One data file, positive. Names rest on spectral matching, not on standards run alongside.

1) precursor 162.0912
[103.0541, 10.8] C8H7+ loss of C2H5NO
[105.0698, 4.3] C8H9+ loss of C2H3NO
[131.0490, 100.0] C9H7O+ loss of CH5N
[162.0912, 60.5] precursor
Call: Ion formula C10H12NO+; adduct and structure open. Confidence 1.00. Eluted at 154 s.

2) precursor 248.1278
[82.0288, 98.7] C4H4NO+
[122.0598, 9.9] C7H8NO+
[125.0596, 51.2] C7H9O2+
[151.0754, 8.3] C9H11O2+ loss of C5H7NO
[161.0596, 18.8] C10H9O2+ loss of C4H9NO
[165.0910, 7.7] C10H13O2+ loss of C4H5NO
[166.0987, 41.3] C10H14O2+•
[167.1063, 13.8] C10H15O2+ loss of C4H3NO
[178.0861, 16.1] C10H12NO2+ loss of C4H6O
[188.1068, 29.2] C12H14NO+ loss of C2H4O2
[189.0547, 18.9] C11H9O3+ loss of C3H9N
[202.1222, 18.2] C13H16NO+ loss of CH2O2
[203.1055, 24.2] C13H15O2+ loss of CH3NO
[206.0812, 21.6] C11H12NO3+ loss of C3H6
[220.1325, 14.9] C13H18NO2+ loss of CO
[230.1172, 8.1] C14H16NO2+ loss of H2O
[231.1009, 17.9] C14H15O3+ loss of NH3
[248.1277, 100.0] precursor
Call: Ion C14H18NO3+, likely [M+H]+ of C14H17NO3; structure open. Confidence 0.95. Eluted at 162 s.

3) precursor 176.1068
[91.0542, 7.9] C7H7+ benzyl/tropylium
[98.0599, 1.6] C5H8NO+ (*CCNC(=O)C=C)
[105.0698, 37.1] C8H9+ (*CCc1ccccc1)
[117.0697, 3.7] C9H9+ loss of C2H5NO
[122.0963, 13.3] C8H12N+ (*NCCc1ccccc1)
[131.0853, 5.9] C10H11+ loss of CH3NO
[134.0601, 1.2] C8H8NO+ loss of C3H6
[134.0964, 1.7] C9H12N+ loss of C2H2O
[145.0645, 2.2] C10H9O+ loss of CH5N
[148.0753, 1.3] C9H10NO+ loss of C2H4
[148.1118, 1.6] C10H14N+ loss of CO
[158.0957, 2.1] C11H12N+ loss of H2O
[159.0802, 2.8] C11H11O+ loss of NH3
[161.0833, 1.9]
[176.1067, 100.0] precursor
Call: [M+H]+, C11H13NO, C=CC(=O)NCCc1ccccc1, C3 1 N-Acyl 2-phenylethylamine [level 2]. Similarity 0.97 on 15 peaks. Eluted at 168 s.

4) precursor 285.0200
[92.0493, 4.6] C6H6N+ (*c1ccc(N)cc1)
[108.0442, 39.1] C6H6NO+
[130.0165, 3.5] C4H5ClN3+ (*Nc1ccc(Cl)nn1)
[156.0112, 100.0] C6H6NO2S+ (*S(=O)(=O)c1ccc(N)cc1)
[285.0202, 16.8] precursor
Call: [M+H]+, C10H9ClN4O2S, c1cc(N)ccc1S(=O)(=O)Nc1ccc(Cl)nn1, Sulfachloropyridazine [level 2]. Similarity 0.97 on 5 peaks. Eluted at 147 s.

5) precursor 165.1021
[94.0287, 10.7] C5H4NO+ loss of C4H9N
[96.0806, 4.1] C6H10N+ loss of C3H3NO
[98.0600, 55.7] C5H8NO+ loss of C4H5N
[108.0442, 3.5] C6H6NO+ loss of C3H7N
[119.0851, 2.3]
[120.0809, 6.0] C8H10N+ loss of CH3NO
[122.0598, 2.7] C7H8NO+ loss of C2H5N
[122.0959, 2.0]
[123.0549, 2.3] C6H7N2O+ loss of C3H6
[124.0516, 2.5]
[124.0758, 3.4] C7H10NO+ loss of C2H3N
[137.0596, 37.0]
[137.0958, 2.1]
[137.1072, 2.8] C8H13N2+ loss of CO
[147.0912, 7.0] C9H11N2+ loss of H2O
[148.0755, 5.8] C9H10NO+ loss of NH3
[152.0704, 2.7]
[165.1020, 100.0] precursor
Call: Ion formula C9H13N2O+; adduct and structure open. Confidence 0.93. Eluted at 152 s.

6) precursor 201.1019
[86.0966, 1.7]
[91.0542, 2.5] C7H7+
[95.0603, 7.7] C5H7N2+
[123.0552, 44.9] C6H7N2O+ loss of C6H6
[141.0656, 4.5]
[156.0807, 1.4]
[172.1083, 1.7]
[183.1210, 1.5]
[201.1021, 100.0] precursor
Call: Ion C12H13N2O+, likely [M+H]+ of C12H12N2O; structure open. Confidence 0.98. Eluted at 155 s.
Candidates for C12H12N2O [M+H]+, with the chance of each: 3-benzyl-5-methyl-1H-pyrazin-2-one, Cc1c[nH]c(=O)c(Cc2ccccc2)n1, p=0.19 | Cc1cnc(Cc2ccccc2)c(=O)[nH]1 (in silico), p=0.04 | none of these, p=0.77

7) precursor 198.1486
[79.0543, 9.5] C6H7+
[81.0701, 14.7] C6H9+
[83.0856, 8.8] C6H11+
[93.0698, 21.8] C7H9+
[95.0856, 13.2] C7H11+
[97.0647, 20.3] C6H9O+
[100.0756, 10.8] C5H10NO+ loss of C6H10O
[107.0854, 25.7] C8H11+ loss of C3H9NO2
[111.0804, 7.2] C7H11O+ loss of C4H9NO
[111.1169, 9.3] C8H15+ loss of C3H5NO2
[114.0914, 9.2] C6H12NO+ loss of C5H8O
[135.1167, 71.4] C10H15+ loss of CH5NO2
[152.1433, 59.2] C10H18N+ loss of CH2O2
[153.1274, 35.4] C10H17O+ loss of CH3NO
[163.1114, 7.3] C11H15O+ loss of H2O + NH3
[170.1539, 14.0] C10H20NO+ loss of CO
[180.1380, 14.0] C11H18NO+ loss of H2O
[198.1487, 100.0] precursor
Call: Ion formula C11H20NO2+; adduct and structure open. Confidence 1.00. Eluted at 166 s.

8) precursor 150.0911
[79.0543, 0.9] C6H7+ loss of C3H5NO
[80.0496, 1.4] C5H6N+ loss of C4H6O
[81.0336, 1.9] C5H5O+ loss of C4H7N
[83.0491, 1.8] C5H7O+ loss of C4H5N
[91.0541, 1.5] C7H7+ loss of C2H5NO
[94.0652, 1.7] C6H8N+ loss of C3H4O
[105.0698, 6.3] C8H9+ loss of CH3NO
[106.0650, 0.9] C7H8N+ loss of C2H4O
[107.0855, 3.1] C8H11+ loss of HNCO
[108.0443, 1.3] C6H6NO+ loss of C3H6
[108.0807, 16.7] C7H10N+ loss of C2H2O
[117.0570, 0.5]
[122.0601, 1.3] C7H8NO+ loss of C2H4
[122.0964, 11.3] C8H12N+ loss of CO
[132.0807, 2.9] C9H10N+ loss of H2O
[133.0651, 1.9] C9H9O+ loss of NH3
[135.0679, 0.8]
[150.0913, 100.0] precursor
Call: Ion formula C9H12NO+; adduct and structure open. Confidence 1.00. Eluted at 153 s.

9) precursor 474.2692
[81.0700, 9.4] C6H9+
[84.0808, 6.3] C5H10N+
[99.0440, 3.4]
[115.0389, 10.0] C5H7O3+
[123.1167, 23.6] C9H15+
[128.1069, 5.6] C7H14NO+
[146.1175, 7.8] C7H16NO2+
[159.0651, 6.4] C7H11O4+
[220.1179, 8.8] C9H18NO5+
[260.1490, 100.0] C12H22NO5+
[286.1643, 4.9] C14H24NO5+
[474.2698, 45.4] precursor
Call: Ion C23H40NO9+, likely [M+H]+ of C23H39NO9; structure open. Confidence 0.94. Eluted at 160 s.
Candidates for C23H39NO9 [M+H]+, with the chance of each: COC(=O)CCC(=O)OCCOCCN1C(C)(C)CC(OC(=O)CCC(=O)OC)CC1(C)C (in silico), p=0.22 | none of these, p=0.78

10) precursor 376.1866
[86.0964, 21.5] C5H12N+
[115.0865, 3.9]
[116.0705, 32.9] C5H10NO2+
[120.0807, 100.0] C8H10N+
[141.1021, 28.3] C7H13N2O+
[166.0862, 18.8] C9H12NO2+
[169.0972, 3.7]
[211.1077, 41.4] C10H15N2O3+
[217.1335, 8.9] C13H17N2O+
[233.1645, 19.2] C14H21N2O+
[245.1289, 3.7]
[261.1597, 5.1] C15H21N2O2+
[376.1859, 5.4] precursor
Call: Ion C19H26N3O5+, likely [M+H]+ of C19H25N3O5; structure open. Class: Carboxylic acids and derivatives. Confidence 0.95. Eluted at 162 s.
Candidates for C19H25N3O5 [M+H]+, with the chance of each: CC(C)CC1NC(=O)C(CC(=O)NC(Cc2ccccc2)C(=O)O)NC1=O (in silico), p=0.22 | none of these, p=0.78

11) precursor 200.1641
[79.0544, 7.3] C6H7+
[81.0700, 100.0] C6H9+
[83.0856, 6.5] C6H11+
[85.0648, 53.9] C5H9O+
[91.0541, 10.6] C7H7+
[95.0855, 98.4] C7H11+
[97.0647, 7.1] C6H9O+
[99.0804, 9.0] C6H11O+
[105.0698, 56.9] C8H9+ loss of C3H13NO2
[107.0855, 7.1] C8H11+ loss of C3H11NO2
[119.0855, 16.3] C9H11+ loss of C2H11NO2
[121.1010, 12.4] C9H13+ loss of C2H9NO2
[123.1167, 17.8] C9H15+ loss of C2H7NO2
[137.1325, 8.8] C10H17+ loss of CH5NO2
[147.1167, 63.9] C11H15+ loss of 2 H2O + NH3
[165.1273, 43.1] C11H17O+ loss of H2O + NH3
[183.1378, 22.3] C11H19O2+ loss of NH3
[200.1628, 11.9] precursor
Call: Ion formula C11H22NO2+; adduct and structure open. Confidence 0.96. Eluted at 179 s.

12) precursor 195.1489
[84.0809, 4.1] C5H10N+
[95.0853, 1.5] C7H11+
[107.0854, 1.8] C8H11+ loss of C3H8N2O
[119.0855, 1.4] C9H11+ loss of C2H8N2O
[121.1011, 1.8] C9H13+ loss of C2H6N2O
[135.1163, 2.0] C10H15+ loss of CH4N2O
[136.0483, 1.9]
[136.1115, 2.0] C9H14N+ loss of C2H5NO
[137.0960, 4.0] C9H13O+ loss of C2H6N2
[139.0864, 2.3] C7H11N2O+ loss of C4H8
[149.0961, 1.6] C10H13O+ loss of CH6N2
[153.1013, 2.6] C8H13N2O+ loss of C3H6
[153.1387, 1.7] C9H17N2+ loss of C2H2O
[159.1165, 1.3]
[177.1271, 1.6]
[178.1223, 2.2] C11H16NO+ loss of NH3
[180.1252, 3.2] C10H16N2O+•
[195.1490, 100.0] precursor
Call: Tentative composition C11H19N2O+. Confidence 0.81. Eluted at 160 s.

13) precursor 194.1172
[89.0596, 3.0]
[106.0650, 100.0] C7H8N+ loss of C4H8O2
[135.0439, 26.3] C8H7O2+ loss of C3H9N
[162.0549, 3.9]
[194.1174, 67.2] precursor
Call: Ion C11H16NO2+, likely [M+H]+ of C11H15NO2; structure open. Confidence 0.99. Eluted at 181 s.
Candidates for C11H15NO2 [M+H]+, with the chance of each: ethyl 3-(4-aminophenyl)propanoate, CCOC(=O)CCc1ccc(N)cc1, p=0.12 | none of these, p=0.88

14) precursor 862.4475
[84.0444, 11.3] C4H6NO+
[115.0865, 32.8] C5H11N2O+
[120.0807, 63.1] C8H10N+
[169.1334, 42.4] C9H17N2O+
[197.1283, 51.3] C10H17N2O2+
[198.1235, 21.2] C9H16N3O2+
[217.1335, 58.5] C13H17N2O+
[226.1186, 100.0] C10H16N3O3+
[245.1283, 53.2] C14H17N2O2+
[257.1241, 29.4]
[258.1082, 22.1] C10H16N3O5+
[326.1859, 11.8] C19H24N3O2+
[344.1968, 15.8] C19H26N3O3+
[355.1609, 18.4]
[372.1876, 83.9]
[392.1965, 14.2]
[463.2701, 12.1]
[862.4462, 30.4] precursor
Call: Ion C43H60N9O10+, likely [M+H]+ of C43H59N9O10; structure open. Confidence 0.94. Eluted at 151 s.
Candidates for C43H59N9O10 [M+H]+, with the chance of each: CC(C)C(N)C(=O)N1CCCC1C(=O)NC(Cc1ccccc1)C(=O)NC(Cc1ccccc1)C(=O)N1CCCC1C(=O)NC(CCC(N)=O)C(=O)NC(CCC(N)=O)C(=O)O (in silico), p=0.21 | none of these, p=0.79

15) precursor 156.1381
[83.0492, 26.6] C5H7O+ loss of C4H11N
[86.0600, 10.3] C4H8NO+ loss of C5H10
[86.0964, 3.6] C5H12N+ loss of C4H6O
[95.0854, 1.4] C7H11+ loss of C2H7NO
[97.1012, 1.6] C7H13+ loss of C2H5NO
[100.0756, 18.7] C5H10NO+ loss of C4H8
[113.9637, 1.1]
[114.0912, 1.5] C6H12NO+ loss of C3H6
[156.1383, 100.0] precursor
Call: Ion C9H18NO+, likely [M+H]+ of C9H17NO; structure open. Confidence 0.98. Eluted at 175 s.
Candidates for C9H17NO [M+H]+, with the chance of each: 3-methyl-N-(2-methylpropyl)but-2-enamide, CC(C)=CC(=O)NCC(C)C, p=0.34 | N-pentylbut-2-enamide, CC=CC(=O)NCCCCC, p=0.13 | none of these, p=0.53

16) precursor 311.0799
[92.0493, 3.1] C6H6N+ (*c1ccc(N)cc1)
[108.0442, 26.4] C6H6NO+
[127.0499, 1.9] C5H7N2O2+
[154.0609, 2.7] C6H8N3O2+ (*Nc1cc(OC)nc(OC)n1)
[155.0687, 3.7]
[156.0111, 50.4] C6H6NO2S+ (*S(=O)(=O)c1ccc(N)cc1)
[156.0765, 57.0] C6H10N3O2+ (*Nc1cc(OC)nc(OC)n1)
[173.0580, 3.0]
[218.0228, 10.0] C6H8N3O4S+ (*S(=O)(=O)Nc1cc(OC)nc(OC)n1)
[230.0793, 3.0]
[245.1028, 17.8] C12H13N4O2+ loss of H2O2S
[311.0799, 100.0] precursor
Call: C12H14N4O4S, seen as [M+H]+. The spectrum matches Sulfadimethoxine, COc1cc(NS(=O)(=O)c2ccc(N)cc2)nc(OC)n1 (MSI level 2). Eluted at 174 s.

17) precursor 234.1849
[84.0808, 8.2] C5H10N+
[86.0964, 1.1] C5H12N+
[120.0804, 1.4] C8H10N+
[121.0648, 4.7] C8H9O+
[147.0800, 2.1] C10H11O+ loss of C5H13N
[161.0710, 4.6]
[163.1116, 17.6] C11H15O+ loss of C4H9N
[175.1115, 20.9] C12H15O+ loss of C3H9N
[188.1063, 1.3]
[189.0649, 1.6]
[192.1377, 3.4] C12H18NO+ loss of C3H6
[201.1140, 0.7]
[216.1012, 2.1]
[216.1384, 1.8]
[217.1064, 0.6]
[217.1582, 6.4] C15H21O+ loss of NH3
[234.1847, 100.0] precursor
Call: Ion C15H24NO+, likely [M+H]+ of C15H23NO; structure open. Confidence 0.98. Eluted at 148 s.

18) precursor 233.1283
[111.0550, 0.9]
[113.0708, 21.2] C5H9N2O+
[114.0548, 1.4] C5H8NO2+
[120.0806, 3.9] C8H10N+
[131.0490, 1.0]
[159.1039, 1.2]
[162.0908, 1.5] C10H12NO+ loss of C3H5NO
[172.1115, 1.1]
[215.1178, 29.7] C13H15N2O+ loss of H2O
[233.1282, 100.0] precursor
Call: Ion C13H17N2O2+, likely [M+H]+ of C13H16N2O2; structure open. Confidence 0.73. Eluted at 155 s.

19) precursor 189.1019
[86.0600, 1.2] C4H8NO+
[86.0966, 1.6]
[91.0543, 8.3] C7H7+ loss of C4H6N2O
[92.0579, 0.8]
[94.0654, 1.3] C6H8N+ loss of C5H5NO
[118.0655, 1.8] C8H8N+ loss of C3H5NO
[120.0728, 1.0]
[120.0811, 1.6] C8H10N+ loss of C3H3NO
[122.0602, 4.7] C7H8NO+ loss of C4H5N
[129.0703, 1.3] C10H9+ loss of CH4N2O
[144.0806, 7.0] C10H10N+ loss of CH3NO
[147.0916, 4.2] C9H11N2+ loss of C2H2O
[161.0704, 2.7] C9H9N2O+ loss of C2H4
[161.1071, 3.9] C10H13N2+ loss of CO
[171.0925, 1.6] C11H11N2+ loss of H2O
[172.0756, 13.4] C11H10NO+ loss of NH3
[174.0793, 1.3]
[189.1029, 100.0] precursor
Call: Ion formula C11H13N2O+; adduct and structure open. Confidence 0.99. Eluted at 163 s.

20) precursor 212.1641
[83.0856, 3.9]
[93.0698, 4.9] C7H9+
[95.0856, 5.2] C7H11+
[107.0855, 15.3] C8H11+
[109.1011, 42.8] C8H13+
[121.1011, 18.8] C9H13+ loss of C3H9NO2
[123.1165, 5.2] C9H15+ loss of C3H7NO2
[137.0960, 4.5] C9H13O+ loss of C3H9NO
[149.1324, 100.0] C11H17+ loss of CH5NO2
[159.1168, 10.8] C12H15+ loss of 2 H2O + NH3
[167.1429, 38.5] C11H19O+ loss of CH3NO
[177.1273, 17.6] C12H17O+ loss of H2O + NH3
[195.1377, 7.1] C12H19O2+ loss of NH3
[212.1643, 3.4] precursor
Call: Ion formula C12H22NO2+; adduct and structure open. Confidence 1.00. Eluted at 179 s.

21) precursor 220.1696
[105.0698, 4.7] C8H9+
[118.0675, 2.9]
[122.0966, 4.4] C8H12N+ loss of C6H10O
[147.0802, 3.2]
[159.0806, 6.8]
[161.0961, 96.7] C11H13O+ loss of C3H9N
[177.1273, 2.9]
[202.1218, 4.5]
[203.1427, 14.6] C14H19O+ loss of NH3
[220.1691, 100.0] precursor
Call: Ion formula C14H22NO+; adduct and structure open. Confidence 1.00. Eluted at 167 s.

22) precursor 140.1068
[79.0543, 1.0] C6H7+ loss of C2H7NO
[81.0700, 7.3] C6H9+ loss of C2H5NO
[83.0855, 1.8] C6H11+ loss of C2H3NO
[84.0444, 9.5] C4H6NO+ loss of C4H8
[84.0809, 3.6] C5H10N+ loss of C3H4O
[95.0854, 9.1] C7H11+ loss of CH3NO
[97.0521, 1.5]
[97.1011, 3.3] C7H13+ loss of HNCO
[98.0600, 14.1] C5H8NO+ loss of C3H6
[98.0962, 2.7] C6H12N+ loss of C2H2O
[109.0646, 1.4] C7H9O+ loss of CH5N
[111.0678, 1.1]
[112.0756, 12.1] C6H10NO+ loss of C2H4
[112.1120, 1.6] C7H14N+ loss of CO
[116.9655, 2.2]
[122.0962, 3.4] C8H12N+ loss of H2O
[123.0805, 4.5] C8H11O+ loss of NH3
[140.1069, 100.0] precursor
Call: Ion formula C8H14NO+; adduct and structure open. Confidence 1.00. Eluted at 142 s.

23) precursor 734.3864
[86.0964, 5.7] C5H12N+
[120.0807, 50.5] C8H10N+
[130.0499, 8.7] C5H8NO3+
[147.0763, 30.7] C5H11N2O3+
[169.1335, 29.6] C9H17N2O+
[197.1283, 42.7] C10H17N2O2+
[199.1075, 4.4] C9H15N2O3+
[217.1335, 43.1] C13H17N2O+
[227.1022, 10.0] C10H15N2O4+
[244.1290, 100.0] C10H18N3O4+
[245.1281, 41.5] C14H17N2O2+
[326.1866, 7.9] C19H24N3O2+
[344.1969, 18.7] C19H26N3O3+
[391.1976, 11.4] C19H27N4O5+
[392.1974, 19.7] C23H26N3O3+
[463.2708, 16.1]
[491.2651, 18.8]
[734.3864, 28.9] precursor
Call: Ion C38H52N7O8+, likely [M+H]+ of C38H51N7O8; structure open. Confidence 0.95. Eluted at 158 s.
Candidates for C38H51N7O8 [M+H]+, with the chance of each: CC(C)C(N)C(=O)N1CCCC1C(=O)NC(Cc1ccccc1)C(=O)NC(Cc1ccccc1)C(=O)N1CCCC1C(=O)NC(CCC(N)=O)C(=O)O (in silico), p=0.21 | none of these, p=0.79

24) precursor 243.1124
[82.0652, 1.7] C5H8N+
[96.0445, 2.4] C5H6NO+
[97.0646, 0.7] C6H9O+
[120.0807, 0.8] C8H10N+
[131.0489, 0.7] C9H7O+
[132.0802, 2.5] C9H10N+
[144.0887, 1.5]
[145.0926, 1.4]
[165.1279, 0.8]
[172.1024, 0.7]
[174.1187, 1.4]
[183.1378, 1.4]
[187.0864, 1.5] C11H11N2O+ loss of C3H4O
[197.1075, 0.8] C13H13N2+ loss of CH2O2
[215.1180, 5.0] C13H15N2O+ loss of CO
[225.1028, 1.5] C14H13N2O+ loss of H2O
[226.1493, 1.3]
[243.1124, 100.0] precursor
Call: Ion formula C14H15N2O2+; adduct and structure open. Confidence 0.98. Eluted at 157 s.
Candidates, with the chance of each: cyclo(6,7-en-Pro-Phe), O=C1NC(Cc2ccccc2)C(=O)N2CCC=C12 as [M+H]+, p=0.07 | cyclo(-L-Phe-D-6-Hyp), O=C1C(Cc2ccccc2)N=C(O)C2(O)CCCN12 as [M+H-H2O]+, p=0.04 | none of these, p=0.89

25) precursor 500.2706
[84.0445, 12.2] C4H6NO+
[84.0808, 13.9] C5H10N+
[86.0965, 100.0] C5H12N+
[117.0658, 83.5] C4H9N2O2+
[120.0808, 15.1] C8H10N+
[129.1020, 24.9] C6H13N2O+
[132.1019, 36.7] C6H14NO2+
[145.0606, 36.6] C5H9N2O3+
[155.1179, 13.6] C8H15N2O+
[197.1281, 49.6] C10H17N2O2+
[219.1342, 23.6] C9H19N2O4+
[225.1235, 52.2] C11H17N2O3+
[258.1438, 26.4] C11H20N3O4+
[276.1548, 13.5] C11H22N3O5+
[341.1811, 16.9] C15H25N4O5+
[351.1664, 38.1] C16H23N4O5+
[369.1765, 32.6] C16H25N4O6+
[436.2527, 16.1]
Call: Ion C22H38N5O8+, likely [M+H]+ of C22H37N5O8; structure open. Class: Polypeptides. Confidence 0.99. Eluted at 154 s.

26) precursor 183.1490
[85.0648, 10.0] C5H9O+ loss of C5H10N2
[88.1121, 4.0] C5H14N+ loss of C5H5NO
[90.9476, 6.8]
[100.0756, 13.0] C5H10NO+ loss of C5H9N
[113.9636, 32.0]
[131.9741, 16.3]
[141.9584, 8.8]
[156.1382, 100.0] C9H18NO+ loss of HCN
[159.9691, 10.8]
[165.1273, 3.1]
[183.1492, 16.6] precursor
Call: Ion C10H19N2O+, likely [M+H]+ of C10H18N2O; structure open. Confidence 0.91. Eluted at 162 s.

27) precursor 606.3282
[98.0600, 5.5] C5H8NO+
[116.0705, 48.6] C5H10NO2+
[120.0807, 100.0] C8H10N+
[169.1334, 46.5] C9H17N2O+
[197.1283, 58.7] C10H17N2O2+
[217.1335, 70.2] C13H17N2O+
[245.1282, 65.2] C14H17N2O2+
[263.1386, 34.4] C14H19N2O3+
[267.1488, 15.7] C17H19N2O+
[271.1795, 4.9] C17H23N2O+
[295.1434, 8.1] C18H19N2O2+
[326.1857, 9.0] C19H24N3O2+
[344.1967, 32.7] C19H26N3O3+
[392.1965, 37.8] C23H26N3O3+
[463.2701, 30.8] C27H35N4O3+
[491.2654, 34.1] C28H35N4O4+
[507.2591, 9.9] C28H35N4O5+ loss of C5H9NO
[606.3282, 26.2] precursor
Call: Ion C33H44N5O6+, likely [M+H]+ of C33H43N5O6; structure open. Class: Polypeptides. Confidence 1.00. Eluted at 172 s.
Candidates for C33H43N5O6 [M+H]+, with the chance of each: CC(C)C(N)C(=O)N1CCCC1C(=O)NC(Cc1ccccc1)C(=O)NC(Cc1ccccc1)C(=O)N1CCCC1C(=O)O (in silico), p=0.22 | none of these, p=0.78

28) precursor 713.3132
[81.0699, 4.5] C6H9+
[84.0808, 13.6] C5H10N+
[102.0912, 5.0] C5H12NO+
[123.1167, 13.1] C9H15+
[136.0756, 100.0] C8H10NO+
[159.0651, 15.3] C7H11O4+
[182.0810, 6.9] C9H12NO3+
[193.0969, 4.7] C10H13N2O2+
[197.1282, 4.7] C10H17N2O2+
[205.0970, 6.2] C11H13N2O2+
[216.1230, 51.7] C10H18NO4+
[223.1076, 15.4] C11H15N2O3+
[239.1023, 5.7] C11H15N2O4+
[298.2006, 12.0] C16H28NO4+
[312.1545, 5.1] C14H22N3O5+
[429.2125, 6.2]
[447.2236, 4.5]
[499.3010, 4.5]
Call: Ion C34H45N6O11+, likely [M+H]+ of C34H44N6O11; structure open. Class: Polypeptides. Confidence 0.90. Eluted at 146 s.
Candidates for C34H44N6O11 [M+H]+, with the chance of each: CC(C)CC(NC(=O)C1CCC(=O)N1)C(=O)NC(CO)C(=O)NC(Cc1ccc(O)cc1)C(=O)NCC(=O)NC(Cc1ccc(O)cc1)C(=O)O (in silico), p=0.14 | CCC(C)C(NC(=O)C1CCC(=O)N1)C(=O)NC(CO)C(=O)NC(Cc1ccc(O)cc1)C(=O)NCC(=O)NC(Cc1ccc(O)cc1)C(=O)O (in silico), p=0.04 | none of these, p=0.82

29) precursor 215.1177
[86.0964, 3.7]
[91.0542, 43.8] C7H7+
[124.0630, 2.0]
[187.1227, 2.8] C12H15N2+ loss of CO
[198.1279, 2.0]
[215.1179, 100.0] precursor
Call: Ion formula C13H15N2O+; adduct and structure open. Confidence 0.97. Eluted at 160 s.

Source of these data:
Sample origin: Homo sapiens
Mass spectrometer: Q Exactive
Preparation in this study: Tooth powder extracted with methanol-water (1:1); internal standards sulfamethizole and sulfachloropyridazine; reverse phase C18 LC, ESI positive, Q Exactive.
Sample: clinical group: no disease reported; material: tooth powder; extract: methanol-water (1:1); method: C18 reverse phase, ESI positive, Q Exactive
Title: phase2 1000 teeth
